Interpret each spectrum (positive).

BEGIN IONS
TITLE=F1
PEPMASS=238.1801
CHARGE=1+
81.071 55 C6H9+
91.055 32 C7H7+
93.070 59 C7H9+
95.050 89 C6H7O+
105.070 46 C8H9+
107.050 32 C7H7O+
119.086 59 C9H11+
145.101 36 C11H13+ loss of C3H11NO2
161.133 64 C12H17+ loss of C2H7NO2
163.112 48 C11H15O+ loss of C3H9NO
179.143 68 C12H19O+ loss of C2H5NO
185.133 84 C14H17+ loss of 2 H2O + NH3
203.143 82 C14H19O+ loss of H2O + NH3
221.154 100 C14H21O2+ loss of NH3
END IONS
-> Ion C14H24NO2+, likely [M+NH4]+ of C14H20O2; structure open. Confidence 0.83. Energy setting: 30.

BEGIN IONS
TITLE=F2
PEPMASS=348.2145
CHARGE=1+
81.070 1 C6H9+
87.052 1
87.055 1
95.086 1 C7H11+
194.116 1 C9H17NNaO2+
206.116 1 C10H17NNaO2+
220.131 3 C11H19NNaO2+
222.110 1 C10H17NNaO3+
234.146 1
250.142 1 C12H21NNaO3+ loss of C6H10O
302.172 1
316.188 1
330.204 1
348.215 100 precursor
END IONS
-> The ion is C18H31NNaO4+. This ion alone may not settle the call. Confidence 0.98. Energy setting: 30.

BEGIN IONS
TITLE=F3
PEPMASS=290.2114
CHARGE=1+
67.055 19 C5H7+
79.055 16 C6H7+
81.071 21 C6H9+
93.071 26 C7H9+
107.050 19 C7H7O+
131.086 17 C10H11+
135.081 22 C9H11O+
145.101 16 C11H13+
147.080 17 C10H11O+
161.096 24 C11H13O+
175.112 20 C12H15O+
255.174 20 C18H23O+ loss of H2O + NH3
273.185 80 C18H25O2+ loss of NH3
290.212 100 precursor
END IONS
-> The ion is C18H28NO2+. Confidence 1.00. Energy setting: 30.
